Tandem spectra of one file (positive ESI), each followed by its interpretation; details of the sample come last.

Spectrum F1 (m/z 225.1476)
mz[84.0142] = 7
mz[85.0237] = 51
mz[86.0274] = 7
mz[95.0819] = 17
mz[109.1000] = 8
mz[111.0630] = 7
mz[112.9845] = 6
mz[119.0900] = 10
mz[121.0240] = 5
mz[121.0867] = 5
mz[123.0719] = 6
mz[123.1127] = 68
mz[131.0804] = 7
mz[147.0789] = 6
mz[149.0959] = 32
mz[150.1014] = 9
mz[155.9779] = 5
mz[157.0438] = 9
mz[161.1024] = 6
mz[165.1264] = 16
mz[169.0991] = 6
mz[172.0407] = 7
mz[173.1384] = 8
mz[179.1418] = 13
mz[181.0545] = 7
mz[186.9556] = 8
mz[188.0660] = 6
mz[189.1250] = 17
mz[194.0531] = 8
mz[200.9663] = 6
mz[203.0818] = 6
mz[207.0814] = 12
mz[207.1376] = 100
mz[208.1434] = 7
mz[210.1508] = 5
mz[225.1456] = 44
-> The ion is C13H21O3+. Confidence 0.92. Retention 2.5 min.
Assigned peaks: 225.1456 C13H21O3+ (precursor) | 207.1376 C13H19O2+ (H2O lost) | 189.1250 C13H17O+ (2 H2O lost) | 179.1418 C12H19O+ (CH2O2 lost) | 165.1264 C11H17O+ (C2H4O2 lost) | 149.0959 C10H13O+ (C3H8O2 lost) | 147.0789 C10H11O+ (C3H10O2 lost) | 121.0867 C5H13O3+ | 109.1000 C8H13+

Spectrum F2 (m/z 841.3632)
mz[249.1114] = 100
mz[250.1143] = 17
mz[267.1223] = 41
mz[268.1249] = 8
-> The ion is C44H57O16+. Confidence 0.94. Retention 2.7 min.
Structure candidates for C22H28O8 [2M+H]+, most likely first: 30% Lyoniresinol, COc1cc(C2c3c(cc(OC)c(O)c3OC)CC(CO)C2CO)cc(OC)c1O | 11% COc1cc(C2c3c(cc(OC)c(OC)c3O)CC(CO)C2CO)cc(OC)c1O | 59% none of these
Assigned peaks: 267.1223 C14H19O5+ | 249.1114 C14H17O4+

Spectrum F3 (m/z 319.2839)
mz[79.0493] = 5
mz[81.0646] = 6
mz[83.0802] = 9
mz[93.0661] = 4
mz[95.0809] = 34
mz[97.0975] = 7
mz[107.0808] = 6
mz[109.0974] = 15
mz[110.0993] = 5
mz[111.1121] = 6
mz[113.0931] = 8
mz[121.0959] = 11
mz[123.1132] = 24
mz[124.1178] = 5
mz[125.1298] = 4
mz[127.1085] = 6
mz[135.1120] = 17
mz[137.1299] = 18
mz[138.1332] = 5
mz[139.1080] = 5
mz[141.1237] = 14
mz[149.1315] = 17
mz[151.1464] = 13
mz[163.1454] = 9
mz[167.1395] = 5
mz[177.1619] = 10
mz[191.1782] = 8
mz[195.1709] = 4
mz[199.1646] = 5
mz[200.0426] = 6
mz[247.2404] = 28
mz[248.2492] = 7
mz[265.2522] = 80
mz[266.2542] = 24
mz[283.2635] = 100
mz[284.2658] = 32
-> Ion C18H39O4+, likely [M+H]+ of C18H38O4; structure open. Confidence 0.96. Retention 3.5 min.
Structure candidates for C18H38O4 [M+H]+, most likely first: 7% octadecane-1,9,10,18-tetrol, OCCCCCCCCC(O)C(O)CCCCCCCCO | 3% octadecane-1,1,12,18-tetrol, OCCCCCCC(O)CCCCCCCCCCC(O)O | 3% OCCCCCCC(O)CCCCC(O)CCCCCCO (in silico) | 87% none of these
Assigned peaks: 283.2635 C18H35O2+ (2 H2O lost) | 265.2522 C18H33O+ (3 H2O lost) | 247.2404 C18H31+ (H8O4 lost) | 151.1464 C11H19+ | 149.1315 C11H17+

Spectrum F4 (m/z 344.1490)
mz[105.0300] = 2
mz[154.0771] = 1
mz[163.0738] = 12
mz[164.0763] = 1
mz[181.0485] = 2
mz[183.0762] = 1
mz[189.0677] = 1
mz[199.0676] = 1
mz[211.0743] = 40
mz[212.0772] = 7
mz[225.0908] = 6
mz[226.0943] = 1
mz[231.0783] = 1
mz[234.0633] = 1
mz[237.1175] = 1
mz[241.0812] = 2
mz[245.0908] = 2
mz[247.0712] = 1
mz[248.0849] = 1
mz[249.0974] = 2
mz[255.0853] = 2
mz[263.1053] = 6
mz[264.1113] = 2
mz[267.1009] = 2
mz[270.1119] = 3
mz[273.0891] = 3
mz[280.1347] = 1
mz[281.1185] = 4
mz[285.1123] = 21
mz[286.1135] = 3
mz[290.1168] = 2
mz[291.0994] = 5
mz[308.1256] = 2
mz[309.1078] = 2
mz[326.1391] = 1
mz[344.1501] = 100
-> The ion is C19H22NO5+. Confidence 0.96. Retention 2.1 min.
Assigned peaks: 344.1501 C19H22NO5+ (precursor) | 309.1078 C19H17O4+ (H2O + NH3 lost) | 308.1256 C19H18NO3+ (2 H2O lost) | 291.0994 C19H15O3+ (2 H2O + NH3 lost) | 290.1168 C19H16NO2+ (3 H2O lost) | 285.1123 C17H17O4+ (C2H5NO lost) | 281.1185 C18H17O3+ (CH5NO2 lost) | 273.0891 C19H13O2+ (H9NO3 lost) | 270.1119 C16H16NO3+ (C3H6O2 lost) | 267.1009 C17H15O3+ (C2H7NO2 lost) | 263.1053 C18H15O2+ (CH7NO3 lost) | 225.0908 C15H13O2+ | 211.0743 C14H11O2+ | 181.0485 C9H9O4+ | 163.0738 C10H11O2+

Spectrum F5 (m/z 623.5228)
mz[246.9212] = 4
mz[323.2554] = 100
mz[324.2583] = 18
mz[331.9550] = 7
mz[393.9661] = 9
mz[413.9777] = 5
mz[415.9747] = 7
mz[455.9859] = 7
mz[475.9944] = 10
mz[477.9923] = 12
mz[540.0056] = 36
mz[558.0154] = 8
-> The ion is C36H72NaO6+. Class: Fatty Acyls. Confidence 0.96. Retention 4.1 min.

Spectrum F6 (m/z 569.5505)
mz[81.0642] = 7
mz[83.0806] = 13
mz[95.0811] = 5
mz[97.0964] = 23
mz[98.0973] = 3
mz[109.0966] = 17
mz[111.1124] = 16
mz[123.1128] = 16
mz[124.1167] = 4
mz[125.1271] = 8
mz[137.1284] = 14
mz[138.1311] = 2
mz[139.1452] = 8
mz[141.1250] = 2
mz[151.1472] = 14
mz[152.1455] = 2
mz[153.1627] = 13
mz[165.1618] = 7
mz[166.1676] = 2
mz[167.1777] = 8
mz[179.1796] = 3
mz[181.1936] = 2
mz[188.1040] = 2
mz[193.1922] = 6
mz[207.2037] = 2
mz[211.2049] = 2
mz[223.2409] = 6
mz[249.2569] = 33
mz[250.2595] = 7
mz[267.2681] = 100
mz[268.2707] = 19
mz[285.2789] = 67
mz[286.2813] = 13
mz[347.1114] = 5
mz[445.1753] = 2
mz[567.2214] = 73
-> The ion is C36H73O4+. Confidence 0.96. Retention 4.7 min.
Assigned peaks: 285.2789 C18H37O2+ | 267.2681 C18H35O+ | 249.2569 C18H33+ | 223.2409 C16H31+ | 193.1922 C14H25+ | 167.1777 C12H23+ | 165.1618 C12H21+ | 153.1627 C11H21+ | 151.1472 C11H19+

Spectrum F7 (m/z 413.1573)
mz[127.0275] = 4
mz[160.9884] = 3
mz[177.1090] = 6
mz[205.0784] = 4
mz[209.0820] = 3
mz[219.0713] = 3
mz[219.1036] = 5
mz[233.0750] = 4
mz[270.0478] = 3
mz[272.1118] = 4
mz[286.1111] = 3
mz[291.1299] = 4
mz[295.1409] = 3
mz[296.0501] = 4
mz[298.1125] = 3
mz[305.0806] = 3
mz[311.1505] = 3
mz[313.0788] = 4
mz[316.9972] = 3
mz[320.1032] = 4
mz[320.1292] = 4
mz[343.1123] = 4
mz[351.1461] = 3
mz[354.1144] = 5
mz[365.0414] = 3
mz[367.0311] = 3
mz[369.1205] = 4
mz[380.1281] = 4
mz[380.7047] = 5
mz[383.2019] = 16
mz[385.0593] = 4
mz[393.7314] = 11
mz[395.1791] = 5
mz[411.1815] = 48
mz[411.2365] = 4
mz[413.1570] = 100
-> Unknown. Retention 2.7 min.

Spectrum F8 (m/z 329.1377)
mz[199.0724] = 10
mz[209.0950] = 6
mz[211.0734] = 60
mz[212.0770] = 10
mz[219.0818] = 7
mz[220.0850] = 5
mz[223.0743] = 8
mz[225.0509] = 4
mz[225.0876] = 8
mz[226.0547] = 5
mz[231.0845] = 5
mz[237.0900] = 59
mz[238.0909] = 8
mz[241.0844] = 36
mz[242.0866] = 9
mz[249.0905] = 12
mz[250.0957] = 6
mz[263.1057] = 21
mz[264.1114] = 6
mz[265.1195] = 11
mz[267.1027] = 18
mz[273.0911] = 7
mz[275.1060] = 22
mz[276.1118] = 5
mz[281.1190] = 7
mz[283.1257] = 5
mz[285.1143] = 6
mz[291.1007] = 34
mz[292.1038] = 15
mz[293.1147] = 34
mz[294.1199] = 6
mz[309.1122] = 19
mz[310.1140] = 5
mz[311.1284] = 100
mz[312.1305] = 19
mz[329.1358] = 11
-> The ion is C19H21O5+. Confidence 1.00. Retention 2.7 min.
Assigned peaks: 329.1358 C19H21O5+ (precursor) | 311.1284 C19H19O4+ (H2O lost) | 293.1147 C19H17O3+ (2 H2O lost) | 275.1060 C19H15O2+ (3 H2O lost) | 267.1027 C17H15O3+ (C2H6O2 lost) | 265.1195 C18H17O2+ (CH2O2 + H2O lost) | 263.1057 C18H15O2+ (CH6O3 lost) | 249.0905 C17H13O2+ (C2H8O3 lost) | 241.0844 C15H13O3+ (C4H8O2 lost) | 237.0900 C16H13O2+ (C3H8O3 lost) | 225.0876 C15H13O2+ | 223.0743 C15H11O2+ | 219.0818 C16H11O+ | 211.0734 C14H11O2+ | 209.0950 C15H13O+ | 199.0724 C13H11O2+

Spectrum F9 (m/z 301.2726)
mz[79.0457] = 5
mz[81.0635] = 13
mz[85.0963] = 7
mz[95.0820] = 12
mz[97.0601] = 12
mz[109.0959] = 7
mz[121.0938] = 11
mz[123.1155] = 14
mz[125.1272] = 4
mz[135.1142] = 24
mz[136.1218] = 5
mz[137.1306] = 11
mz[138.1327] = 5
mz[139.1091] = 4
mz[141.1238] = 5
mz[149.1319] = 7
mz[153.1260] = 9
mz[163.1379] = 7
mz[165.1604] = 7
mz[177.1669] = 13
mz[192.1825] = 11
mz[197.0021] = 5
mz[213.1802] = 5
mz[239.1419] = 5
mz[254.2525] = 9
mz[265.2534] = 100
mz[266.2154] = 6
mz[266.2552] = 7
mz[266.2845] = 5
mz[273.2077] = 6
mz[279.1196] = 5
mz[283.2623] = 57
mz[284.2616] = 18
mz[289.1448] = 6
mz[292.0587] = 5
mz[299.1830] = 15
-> The ion is C18H37O3+. Confidence 0.97. Retention 4.5 min.
Structure candidates for C18H36O3 [M+H]+, most likely first: 9% 10(S)-Hydroxyoctadecanoic acid, CCCCCCCCC(O)CCCCCCCCC(=O)O | 6% 8-hydroxyoctadecanoic acid, CCCCCCCCCCC(O)CCCCCCC(=O)O | 85% none of these
Assigned peaks: 283.2623 C18H35O2+ (H2O lost) | 265.2534 C18H33O+ (2 H2O lost) | 153.1260 C10H17O+ | 149.1319 C11H17+ | 137.1306 C10H17+ | 123.1155 C9H15+

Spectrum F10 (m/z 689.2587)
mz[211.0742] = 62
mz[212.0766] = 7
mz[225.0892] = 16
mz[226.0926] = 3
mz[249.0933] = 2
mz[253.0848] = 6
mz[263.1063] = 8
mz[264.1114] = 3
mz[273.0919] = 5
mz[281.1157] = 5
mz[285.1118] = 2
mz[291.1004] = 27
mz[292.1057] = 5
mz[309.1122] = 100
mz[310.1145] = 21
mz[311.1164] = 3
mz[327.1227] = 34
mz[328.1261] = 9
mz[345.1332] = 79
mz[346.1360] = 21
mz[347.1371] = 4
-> The ion is C38H41O12+. Confidence 0.95. Retention 2.6 min.
Assigned peaks: 345.1332 C19H21O6+ | 327.1227 C19H19O5+ | 309.1122 C19H17O4+ | 291.1004 C19H15O3+ | 281.1157 C18H17O3+ | 273.0919 C19H13O2+ | 263.1063 C18H15O2+ | 253.0848 C16H13O3+ | 225.0892 C15H13O2+ | 211.0742 C14H11O2+

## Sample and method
Organism or sample type: Homo sapiens
Mass spectrometer: maXis
Study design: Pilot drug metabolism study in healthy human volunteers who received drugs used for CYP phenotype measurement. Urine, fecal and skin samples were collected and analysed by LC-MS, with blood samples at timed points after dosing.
This injection: clinical group: healthy; material: skin
Title: DrugMetabolism
